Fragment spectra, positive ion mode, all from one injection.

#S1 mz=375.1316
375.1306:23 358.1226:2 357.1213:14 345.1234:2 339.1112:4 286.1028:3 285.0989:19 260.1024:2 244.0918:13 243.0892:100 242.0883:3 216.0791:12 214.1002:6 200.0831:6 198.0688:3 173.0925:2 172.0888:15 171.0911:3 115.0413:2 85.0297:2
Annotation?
C17H19N4O6+; most likely C17H18N4O6 as [M+H]+. No structure assigned. Likely class: Pteridines and derivatives. tR 3.4 min.
Assigned peaks: 375.1306: precursor; 357.1213: C17H17N4O5+; 285.0989: C11H15N3O6+•; 216.0791: C11H10N3O2+; 214.1002: C12H12N3O+; 200.0831: C11H10N3O+; 172.0888: C10H10N3+
Chance of each structure for C17H18N4O6 [M+H]+: Cc1cc2nc3c(=O)[nH]c(=O)nc-3n(CC(O)C(O)C(=O)CO)c2cc1C (0.27); Cc1cc2nc3c(=O)[nH]c(=O)nc-3n(CC3OC(O)C(O)C3O)c2cc1C (0.06); other (0.67)

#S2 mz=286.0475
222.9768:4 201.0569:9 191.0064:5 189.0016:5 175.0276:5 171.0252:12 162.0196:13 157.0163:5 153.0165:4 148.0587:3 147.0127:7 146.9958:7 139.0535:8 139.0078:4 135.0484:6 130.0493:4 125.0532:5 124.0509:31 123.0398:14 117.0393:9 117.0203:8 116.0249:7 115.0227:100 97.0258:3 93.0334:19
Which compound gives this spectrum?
Formula only (level 4): C8H10F3N3O3S, [M+H]+. tR 3.5 min.
Assigned peaks: 171.0252: C3H8FN2O3S+; 162.0196: C6H6F2NS+; 147.0127: C5H7O3S+; 139.0535: C3H8FN2O3+; 135.0484: C5H11O2S+; 130.0493: C3H7F3NO+; 124.0509: C5H6N3O+; 123.0398: C3H8FN2S+; 115.0227: C5H7OS+

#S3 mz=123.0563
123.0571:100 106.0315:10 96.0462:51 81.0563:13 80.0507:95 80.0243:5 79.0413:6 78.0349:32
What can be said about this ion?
Nicotinamide, NC(=O)c1cccnc1; C6H6N2O, [M+H]+. No standard was run. tR 1.4 min.
Assigned peaks: 123.0571: precursor; 96.0462: C5H6NO+; 80.0507: C5H6N+; 78.0349: C5H4N+
Chance of each structure for C6H6N2O [M+H]+: Nicotinamide, NC(=O)c1cccnc1 (0.91); other (0.09)

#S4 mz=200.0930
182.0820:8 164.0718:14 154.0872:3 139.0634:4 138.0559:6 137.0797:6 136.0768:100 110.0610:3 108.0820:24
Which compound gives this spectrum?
C9H14NO4+; most likely C9H13NO4 as [M+H]+. No structure assigned. Likely class: Pyridines and derivatives. tR 1.8 min.
Assigned peaks: 182.0820: C9H12NO3+; 164.0718: C9H10NO2+; 138.0559: C7H8NO2+; 136.0768: C8H10NO+; 108.0820: C7H10N+
Chance of each structure for C9H13NO4 [M+H]+: Cc1ncc(CO)c(C(O)CO)c1O (in silico) (0.17); 4,5,6-tris(hydroxymethyl)-2-methylpyridin-3-ol, Cc1nc(CO)c(CO)c(CO)c1O (0.04); [4,5,6-tris(hydroxymethyl)-3-pyridinyl]methanol, OCc1cnc(CO)c(CO)c1CO (0.03); other (0.76)

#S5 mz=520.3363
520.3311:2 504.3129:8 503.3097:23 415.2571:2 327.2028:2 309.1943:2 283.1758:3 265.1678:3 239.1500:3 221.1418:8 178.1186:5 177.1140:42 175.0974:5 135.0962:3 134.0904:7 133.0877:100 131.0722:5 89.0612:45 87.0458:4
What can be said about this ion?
C22H46O12, [M+NH4]+: undecaethylene glycol or an isomer (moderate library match). OCCOCCOCCOCCOCCOCCOCCOCCOCCOCCOCCO. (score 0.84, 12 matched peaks). tR 3.7 min.
Assigned peaks: 503.3097: C22H47O12+; 177.1140: C8H17O4+; 175.0974: C8H15O4+; 133.0877: C6H13O3+; 131.0722: C6H11O3+; 89.0612: C4H9O2+; 87.0458: C4H7O2+

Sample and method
Source given for the study: food metagenome
Acquired on: maXis
Preparation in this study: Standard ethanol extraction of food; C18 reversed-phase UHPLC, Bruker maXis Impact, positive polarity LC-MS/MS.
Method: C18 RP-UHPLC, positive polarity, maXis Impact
Extract: ethanol
Material: food
Dataset: GFOP - Food - Plate9 complex
Repository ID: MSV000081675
